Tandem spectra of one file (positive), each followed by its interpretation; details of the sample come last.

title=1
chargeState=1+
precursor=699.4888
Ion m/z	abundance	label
100.1116	8.03	C6H14N+
200.1643	9.92	C11H22NO2+
210.1485	100.00	C12H20NO2+
228.1590	54.35	C12H22NO3+
328.2114	19.62	C17H30NO5+
428.2636	6.34	C22H38NO7+
455.3108	16.83	C24H43N2O6+
555.3635	24.05	C29H51N2O8+ (C7H16N2O lost)
Call: Putatively Enniatin A (C36H63N3O9, [M+NH4]+): CCC(C)C1C(=O)OC(C(C)C)C(=O)N(C)C(C(C)CC)C(=O)OC(C(C)C)C(=O)N(C)C(C(C)CC)C(=O)OC(C(C)C)C(=O)N1C Regioisomers cannot be ruled out by MS2. Elutes at 7.0 min.

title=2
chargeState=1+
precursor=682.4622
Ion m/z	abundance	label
100.1116	11.60	C6H14N+
200.1641	13.98	C11H22NO2+
210.1483	100.00	C12H20NO2+
228.1588	48.46	C12H22NO3+
328.2112	25.71	C17H30NO5+
428.2634	5.06	C22H38NO7+
455.3104	9.72	C24H43N2O6+
555.3634	7.43	C29H51N2O8+ (C7H13NO lost)
Call: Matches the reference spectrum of Enniatin A. Formula C36H63N3O9, ion [M+H]+, structure CCC(C)C1C(=O)OC(C(C)C)C(=O)N(C)C(C(C)CC)C(=O)OC(C(C)C)C(=O)N(C)C(C(C)CC)C(=O)OC(C(C)C)C(=O)N1C. No standard was run, so an isomer is possible. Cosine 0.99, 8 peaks. Elutes at 7.1 min.

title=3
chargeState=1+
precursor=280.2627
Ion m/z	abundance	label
95.0850	15.06	C7H11+ (C11H23NO lost)
109.1008	15.93	C8H13+ (C10H21NO lost)
123.1165	12.21	C9H15+ (C9H19NO lost)
133.1009	9.26	C10H13+ (C8H21NO lost)
147.1166	8.63	C11H15+ (C7H19NO lost)
165.1634	9.74	C12H21+ (C6H13NO lost)
179.1791	8.89	C13H23+ (C5H11NO lost)
245.2259	67.24	C18H29+ (H2O + NH3 lost)
263.2364	83.64	C18H31O+ (NH3 lost)
280.2627	100.00	C18H34NO+ precursor
Call: Ion formula C18H34NO+; adduct and structure open. (p = 1.00). Elutes at 7.1 min.

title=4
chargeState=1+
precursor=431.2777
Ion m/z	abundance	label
187.1477	34.03	C14H19+
205.1583	17.33	C14H21O+
219.1373	8.63	C14H19O2+
231.1374	11.44	C15H19O2+
235.0961	9.25	C13H15O4+ (C13H24O lost)
239.0910	8.89	C12H15O5+ (C14H24 lost)
249.1481	37.16	C15H21O3+ (C11H18O2 lost)
291.1606	8.56
307.1534	100.00	C17H23O5+ (C9H16 lost)
431.2774	18.03	C26H39O5+ precursor
Call: Ion formula C26H39O5+; adduct and structure open. (p = 0.99). Elutes at 7.4 min.

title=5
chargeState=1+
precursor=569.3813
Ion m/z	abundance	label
275.1273	22.80	C16H19O4+
277.1431	39.04	C16H21O4+
293.1378	100.00	C16H21O5+
341.1741	23.65	C21H25O4+
357.2051	32.20	C22H29O4+
359.1843	78.08	C21H27O5+
377.1952	46.12	C21H29O6+ (C14H24 lost)
409.2370	23.63	C26H33O4+ (C9H20O2 lost)
427.2469	32.47	C26H35O5+ (C9H18O lost)
569.3732	16.97
Call: C35H53O6+; most likely C35H52O6 as [M+H]+. No structure assigned. (p = 0.95). Elutes at 7.5 min.

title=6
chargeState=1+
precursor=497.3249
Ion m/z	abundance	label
239.0912	75.93	C12H15O5+
289.1430	35.42	C17H21O4+
291.1585	46.48	C17H23O4+
307.1529	49.80	C17H23O5+ (C14H22 lost)
355.1898	40.43	C22H27O4+ (C9H18O lost)
395.2567	30.25	C26H35O3+ (C5H10O2 lost)
423.2524	43.14	C27H35O4+ (C4H10O lost)
461.3049	40.65	C31H41O3+ (2 H2O lost)
479.3151	80.13	C31H43O4+ (H2O lost)
497.3264	100.00	C31H45O5+ precursor
Call: Ion formula C31H45O5+; adduct and structure open. (p = 0.94). Elutes at 8.2 min.

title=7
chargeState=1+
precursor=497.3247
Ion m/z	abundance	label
221.0806	12.72	C12H13O4+
289.1429	17.65	C17H21O4+
291.1585	13.61	C17H23O4+
293.1377	12.02	C16H21O5+
307.1535	53.96	C17H23O5+ (C14H22 lost)
357.2049	19.47	C22H29O4+ (C9H16O lost)
429.2626	16.36	C26H37O5+ (C5H8 lost)
441.2637	12.37	C27H37O5+ (C4H8 lost)
479.3154	29.54	C31H43O4+ (H2O lost)
497.3262	100.00	C31H45O5+ precursor
Call: Ion formula C31H45O5+; adduct and structure open. (p = 0.98). Elutes at 8.6 min.

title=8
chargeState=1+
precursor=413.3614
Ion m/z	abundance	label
95.0851	10.89	C7H11+
97.1007	14.03	C7H13+
109.1008	9.14	C8H13+
121.1009	9.45	C9H13+
135.1166	12.04	C10H15+
139.1116	9.80	C9H15O+
149.1322	10.35	C11H17+
321.3144	19.68	C22H41O+ (C3H8O3 lost)
395.3523	13.23	C25H47O3+ (H2O lost)
413.3625	100.00	C25H49O4+ precursor
Call: Lipid MG 22:1 (C25H48O4, [M+H]+); chains and positions are not fixed. (p = 0.92). Elutes at 8.8 min.

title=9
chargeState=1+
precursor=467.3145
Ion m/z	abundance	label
217.0856	9.81	C13H13O3+
257.1169	6.57	C16H17O3+
273.1482	16.80	C17H21O3+ (C13H22O lost)
275.1274	100.00	C16H19O4+ (C14H24 lost)
277.1431	5.89	C16H21O4+ (C14H22 lost)
325.1792	6.70	C21H25O3+ (C9H18O lost)
331.1898	6.10	C20H27O4+ (C10H16 lost)
343.1899	30.54	C21H27O4+ (C9H16 lost)
399.2519	9.89	C25H35O4+ (C5H8 lost)
467.3139	10.27	C30H43O4+ precursor
Call: C30H43O4+; most likely C30H42O4 as [M+H]+. No structure assigned. (p = 0.77). Elutes at 8.8 min.
Structure candidates for C30H42O4 [M+H]+, most likely first: CC(C)=CCC1CC2(CC=C(C)C)C(=O)C(C(=O)C(C)C)(C(=O)C3=C2OC(C)(C)C=C3)C1(C)C (in silico) (0.12); CC(C)=CCC1CC2(C)C(=O)C(C(=O)C(C)C)(C(=O)C3=C2OC(C)(C)C=C3)C1(C)CC=C(C)C (0.04); not listed (0.84)

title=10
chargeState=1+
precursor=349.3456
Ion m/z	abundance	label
95.0851	14.09	C7H11+
97.1007	16.33	C7H13+
109.1008	12.74	C8H13+
111.1165	11.63	C8H15+
121.1009	5.96	C9H13+
123.1165	8.95	C9H15+
135.1166	7.32	C10H15+
149.1322	5.56	C11H17+
331.3353	33.35	C24H43+ (H2O lost)
349.3459	100.00	C24H45O+ precursor
Call: Ion formula C24H45O+; adduct and structure open. (p = 1.00). Elutes at 10.1 min.

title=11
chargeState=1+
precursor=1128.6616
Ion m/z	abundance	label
172.1330	15.05	C9H18NO2+
325.2117	14.58
343.2220	100.00
371.2167	67.09
514.3115	54.88
542.3503	28.61
713.4319	61.77
884.5204	24.95
912.5521	14.05
1083.6404	13.34	C53H91N6O17+ (CH3NO lost)
Call: C54H90N6O18, [M+NH4]+: valinomycin or an isomer (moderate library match). CC1OC(=O)C(C(C)C)N=C(O)C(C(C)C)OC(=O)C(C(C)C)N=C(O)C(C)OC(=O)C(C(C)C)N=C(O)C(C(C)C)OC(=O)C(C(C)C)N=C(O)C(C)OC(=O)C(C(C)C)N=C(O)C(C(C)C)OC(=O)C(C(C)C)N=C1O. Elutes at 10.3 min.

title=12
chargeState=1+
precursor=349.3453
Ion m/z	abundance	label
95.0851	13.38	C7H11+
97.1007	14.39	C7H13+
109.1008	11.81	C8H13+
111.1164	11.20	C8H15+
121.1009	5.38	C9H13+
123.1165	8.72	C9H15+
135.1166	6.82	C10H15+
137.1322	5.08	C10H17+
331.3353	29.74	C24H43+ (H2O lost)
349.3459	100.00	C24H45O+ precursor
Call: Ion formula C24H45O+; adduct and structure open. (p = 1.00). Elutes at 10.8 min.

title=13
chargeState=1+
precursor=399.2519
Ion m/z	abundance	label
217.0858	7.17	C13H13O3+ (C12H22O lost)
257.1169	5.04	C16H17O3+ (C9H18O lost)
273.1484	23.72	C17H21O3+ (C8H14O lost)
275.1275	100.00	C16H19O4+ (C9H16 lost)
315.1589	4.57	C19H23O4+ (C6H12 lost)
331.1899	18.75	C20H27O4+ (C5H8 lost)
343.1901	8.31	C21H27O4+ (C4H8 lost)
399.2518	6.98	C25H35O4+ precursor
Call: Ion formula C25H35O4+; adduct and structure open. (p = 1.00). Elutes at 10.9 min.

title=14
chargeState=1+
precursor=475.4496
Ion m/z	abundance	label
95.0851	14.07	C7H11+
97.1008	6.30	C7H13+
109.1009	12.01	C8H13+
121.1010	5.94	C9H13+
123.1166	7.67	C9H15+
135.1167	5.84	C10H15+
137.1324	4.88	C10H17+
439.4294	11.61	C32H55+ (2 H2O lost)
457.4402	50.63	C32H57O+ (H2O lost)
475.4504	100.00	C32H59O2+ precursor
Call: Ion formula C32H59O2+; adduct and structure open. Likely class: Fatty Acyls. (p = 0.99). Elutes at 11.1 min.

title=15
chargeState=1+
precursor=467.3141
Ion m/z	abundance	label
109.1009	5.24	C8H13+
221.0806	13.07	C12H13O4+
277.1430	54.88	C16H21O4+ (C14H22 lost)
285.1476	6.89	C18H21O3+ (C12H22O lost)
341.2105	22.05	C22H29O3+ (C8H14O lost)
343.1899	100.00	C21H27O4+ (C9H16 lost)
393.2415	5.39	C26H33O3+ (C4H10O lost)
399.2524	26.71	C25H35O4+ (C5H8 lost)
411.2523	34.50	C26H35O4+ (C4H8 lost)
467.3146	74.17	C30H43O4+ precursor
Call: Best ion formula, uncertain: C30H43O4+. May be an in-source fragment. (p = 0.90). Elutes at 11.2 min.

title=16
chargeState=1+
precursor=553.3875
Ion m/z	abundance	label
221.0806	8.59	C12H13O4+
277.1431	12.49	C16H21O4+
285.1478	15.27	C18H21O3+
303.1589	5.55	C18H23O4+
331.1895	8.33	C20H27O4+
341.2104	13.57	C22H29O3+
343.1899	53.22	C21H27O4+
359.2209	11.55	C22H31O4+ (C13H22O lost)
361.2002	100.00	C21H29O5+ (C14H24 lost)
429.2627	5.15	C26H37O5+ (C9H16 lost)
Call: C35H53O5+; most likely C35H52O5 as [M+H]+. No structure assigned. (p = 0.95). Elutes at 11.2 min.
Structure candidates for C35H52O5 [M+H]+, most likely first: CC(C)=CCCC(C)=CCC12CC3CC(C(C)(C)O)C(CC=C(C)C)(C1=O)C(=O)C(C(=O)C(C)C)(C2=O)C3(C)C (0.14); not listed (0.86)

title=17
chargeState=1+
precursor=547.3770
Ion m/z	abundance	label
235.0961	12.83	C13H15O4+
291.1585	34.18	C17H23O4+
339.1946	32.81	C22H27O3+
355.1899	100.00	C22H27O4+ (C14H24 lost)
405.2422	7.06	C27H33O3+ (C9H18O lost)
411.2525	21.06	C26H35O4+ (C10H16 lost)
423.2524	24.58	C27H35O4+ (C9H16 lost)
463.3203	6.40	C31H43O3+ (C5H8O lost)
479.3146	36.55	C31H43O4+ (C5H8 lost)
547.3786	7.73	C36H51O4+ precursor
Call: Best ion formula, uncertain: C36H51O4+. Another ion of the same compound would help confirm this. (p = 0.70). Elutes at 11.8 min.

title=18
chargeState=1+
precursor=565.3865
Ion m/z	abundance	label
291.1583	17.81	C17H23O4+
293.1379	21.92	C16H21O5+
307.1534	21.96	C17H23O5+
339.1948	19.98	C22H27O3+
355.1901	19.92	C22H27O4+
357.2053	29.10	C22H29O4+
373.2003	100.00	C22H29O5+ (C14H24 lost)
497.3262	15.97	C31H45O5+ (C5H8 lost)
533.2786	85.94
565.3855	17.50	C36H53O5+ precursor
Call: Ion formula C36H53O5+; adduct and structure open. (p = 0.92). Elutes at 11.9 min.

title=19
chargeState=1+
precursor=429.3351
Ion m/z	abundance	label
95.0851	11.35	C7H11+
107.0852	14.05	C8H11+
109.1010	12.55	C8H13+
147.1168	10.70	C11H15+
149.1322	12.48	C11H17+
163.1480	12.98	C12H19+
191.1063	21.81	C12H15O2+
393.3149	34.94	C28H41O+ (2 H2O lost)
411.3256	38.38	C28H43O2+ (H2O lost)
429.3354	100.00	C28H45O3+ precursor
Call: Ion formula C28H45O3+; adduct and structure open. (p = 1.00). Elutes at 12.2 min.

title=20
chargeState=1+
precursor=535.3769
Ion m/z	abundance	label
221.0806	10.30	C12H13O4+
277.1429	36.30	C16H21O4+
285.1479	5.94	C18H21O3+
341.2105	20.37	C22H29O3+ (C13H22O lost)
343.1898	100.00	C21H27O4+ (C14H24 lost)
393.2411	5.12	C26H33O3+ (C9H18O lost)
399.2522	13.60	C25H35O4+ (C10H16 lost)
411.2523	22.55	C26H35O4+ (C9H16 lost)
467.3145	25.22	C30H43O4+ (C5H8 lost)
535.3755	7.55	C35H51O4+ precursor
Call: Best ion formula, uncertain: C35H51O4+. (p = 0.76). Elutes at 12.3 min.

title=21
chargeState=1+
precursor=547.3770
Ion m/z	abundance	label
235.0960	10.36	C13H15O4+
289.1429	55.08	C17H21O4+
291.1584	37.65	C17H23O4+
339.1947	50.00	C22H27O3+
355.1900	100.00	C22H27O4+ (C14H24 lost)
357.2053	14.21	C22H29O4+ (C14H22 lost)
411.2524	55.03	C26H35O4+ (C10H16 lost)
423.2525	39.23	C27H35O4+ (C9H16 lost)
479.3146	87.11	C31H43O4+ (C5H8 lost)
547.3777	23.12	C36H51O4+ precursor
Call: Best ion formula, uncertain: C36H51O4+. Another ion of the same compound would help confirm this. (p = 0.79). Elutes at 12.3 min.

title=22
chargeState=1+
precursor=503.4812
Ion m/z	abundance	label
95.0852	13.39	C7H11+
97.1008	7.15	C7H13+
109.1009	12.10	C8H13+
111.1166	4.45	C8H15+
121.1010	5.91	C9H13+
123.1166	7.71	C9H15+
135.1167	6.18	C10H15+
467.4612	11.27	C34H59+ (2 H2O lost)
485.4719	51.90	C34H61O+ (H2O lost)
503.4824	100.00	C34H63O2+ precursor
Call: Ion formula C34H63O2+; adduct and structure open. (p = 0.92). Elutes at 13.0 min.

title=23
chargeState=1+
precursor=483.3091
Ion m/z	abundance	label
203.1792	26.95	C15H23+
225.0754	39.31	C11H13O5+
277.1067	9.70	C15H17O5+
279.1223	20.37	C15H19O5+
359.1855	14.25	C21H27O5+ (C9H16 lost)
371.1844	7.60	C22H27O5+ (C8H16 lost)
409.2368	7.39	C26H33O4+ (C4H10O lost)
427.2473	100.00	C26H35O5+ (C4H8 lost)
465.2989	7.84	C30H41O4+ (H2O lost)
483.3090	75.39	C30H43O5+ precursor
Call: Best ion formula, uncertain: C30H43O5+. May be an in-source fragment. (p = 0.78). Elutes at 13.9 min.

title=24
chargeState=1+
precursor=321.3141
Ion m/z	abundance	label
95.0850	19.95	C7H11+
97.1007	23.01	C7H13+
109.1008	16.03	C8H13+
111.1164	14.59	C8H15+
121.1009	9.33	C9H13+
123.1165	10.75	C9H15+ (C13H26O lost)
135.1166	11.27	C10H15+ (C12H26O lost)
149.1322	8.46	C11H17+ (C11H24O lost)
303.3040	26.56	C22H39+ (H2O lost)
321.3142	100.00	C22H41O+ precursor
Call: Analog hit: Lactobacillic acid | CCCCCCC1CC1CCCCCCCCCC(=O)O | [M+H-H2O]+ | delta +42.0470 | +C3H6. (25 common, 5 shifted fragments) Ion formula C22H41O+. Elutes at 14.4 min.

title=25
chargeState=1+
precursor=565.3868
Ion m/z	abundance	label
203.1790	22.35	C15H23+
221.0805	100.00	C12H13O4+
239.0909	28.93	C12H15O5+
291.1583	32.91	C17H23O4+
293.1378	52.10	C16H21O5+
307.1534	19.64	C17H23O5+
373.1999	21.23	C22H29O5+ (C14H24 lost)
425.2682	19.48	C27H37O4+ (C9H16O lost)
441.2627	88.13	C27H37O5+ (C9H16 lost)
497.3254	38.35	C31H45O5+ (C5H8 lost)
Call: Best ion formula, uncertain: C36H53O5+. (p = 0.81). Elutes at 14.8 min.

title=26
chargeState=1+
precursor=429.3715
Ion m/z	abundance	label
95.0851	18.20	C7H11+
109.1009	13.93	C8H13+
165.0907	20.75	C10H13O2+
175.1114	26.42	C12H15O+
229.1583	15.49	C16H21O+
271.2050	17.50	C19H27O+ (C10H22O lost)
357.3148	19.23	C25H41O+ (C4H8O lost)
393.3508	27.15	C29H45+ (2 H2O lost)
411.3613	100.00	C29H47O+ (H2O lost)
429.3715	68.90	C29H49O2+ precursor
Call: C29H49O2+; most likely C29H48O2 as [M+H]+. No structure assigned. (p = 0.79). Elutes at 15.7 min.
Structure candidates for C29H48O2 [M+H]+, most likely first: CCC(CCC(C)C1CCC2C3C(=O)C=C4CC(O)CCC4(C)C3CCC12C)C(C)C (0.12); CCC(CCC(C)C1CCC2C3C(C=O)=C4CC(O)CCC4(C)C3CCC12C)C(C)C (0.08); Stigmastane-3,6-dione, CCC(CCC(C)C1CCC2C3CC(=O)C4CC(=O)CCC4(C)C3CCC12C)C(C)C (0.04); not listed (0.76)

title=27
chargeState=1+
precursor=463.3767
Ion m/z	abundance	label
137.0594	5.92	C8H9O2+
139.0751	15.86	C8H11O2+
177.0906	40.77	C11H13O2+
179.0698	7.37	C10H11O3+
399.3613	6.96	C28H47O+ (CH2O2 + H2O lost)
403.3556	9.49	C27H47O2+ (C2H4O2 lost)
417.3716	9.80	C28H49O2+ (CH2O2 lost)
427.3558	7.43	C29H47O2+ (2 H2O lost)
445.3667	100.00	C29H49O3+ (H2O lost)
463.3790	6.34	C29H51O4+ precursor
Call: C29H51O4+; most likely C29H50O4 as [M+H]+. No structure assigned. (p = 0.86). Elutes at 15.8 min.
Structure candidates for C29H50O4 [M+H]+, most likely first: CC1=C(C)C(=O)C2(CCC(C)(O)CCCC(C)CCCC(C)CCCC(C)C)OC2(C)C1=O (0.12); Alpha-Tocospiro A, CC(=O)C1(O)C(C)=C(C)C(=O)C12CCC(C)(CCCC(C)CCCC(C)CCCC(C)C)O2 (0.11); CC1=C(CCC(C)(O)CCCC(C)CCCC(C)CCCC(C)C)C(=O)C2(C)OC2(C)C1=O (0.11); CC(=O)C12OC(C)(CCCC(C)CCCC(C)CCCC(C)C)CCC1(O)C(=O)C(C)=C2C (0.05); CC1=C2CCC(C)(CCCC(C)CCCC(C)CCCC(C)C)OC23OC3(C)C(C)(O)C1=O (0.03); not listed (0.58)

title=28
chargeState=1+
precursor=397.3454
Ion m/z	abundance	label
95.0851	6.77	C7H11+
97.1007	4.44	C7H13+
109.1009	8.06	C8H13+
111.1165	4.07	C8H15+
121.0645	100.00	C8H9O+
123.1165	6.15	C9H15+
135.0802	6.23	C9H11O+
147.0802	10.97	C10H11O+
161.0958	7.12	C11H13O+
397.3443	28.61	C28H45O+ precursor
Call: Best ion formula, uncertain: C28H45O+. (p = 0.81). Elutes at 17.2 min.

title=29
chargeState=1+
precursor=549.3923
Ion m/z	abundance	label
135.1166	5.76	C10H15+
235.0961	16.15	C13H15O4+
285.1479	11.16	C18H21O3+
289.1429	5.11	C17H21O4+
291.1584	26.10	C17H23O4+
341.2105	21.81	C22H29O3+
357.2053	100.00	C22H29O4+ (C14H24 lost)
413.2677	5.78	C26H37O4+ (C10H16 lost)
425.2679	14.28	C27H37O4+ (C9H16 lost)
481.3308	7.20	C31H45O4+ (C5H8 lost)
Call: Best ion formula, uncertain: C36H53O4+. (p = 0.79). Elutes at 17.3 min.

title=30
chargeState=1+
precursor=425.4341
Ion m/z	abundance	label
95.0850	100.00	C7H11+
97.1006	60.16	C7H13+
109.1007	84.67	C8H13+
111.1163	36.13	C8H15+
113.0956	18.52	C7H13O+
123.1164	45.17	C9H15+
127.1113	18.47	C8H15O+
137.1321	24.62	C10H17+
389.4133	28.69	C28H53+ (2 H2O lost)
407.4242	17.59	C28H55O+ (H2O lost)
Call: C28H57O2+; most likely C28H56O2 as [M+H]+. No structure assigned. Likely class: Fatty Acyls. (p = 0.99). Elutes at 17.9 min.

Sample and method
Source given for the study: soil microbial community
MS platform: LTQ Orbitrap Velos Pro
Preparation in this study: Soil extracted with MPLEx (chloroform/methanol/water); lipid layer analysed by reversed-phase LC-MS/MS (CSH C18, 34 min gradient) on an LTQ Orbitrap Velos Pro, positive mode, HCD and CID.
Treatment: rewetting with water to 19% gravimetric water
Time: 180 min after wet-up
Material: arid grassland soil
Method: LC-MS/MS positive mode, reversed-phase lipidomics
Data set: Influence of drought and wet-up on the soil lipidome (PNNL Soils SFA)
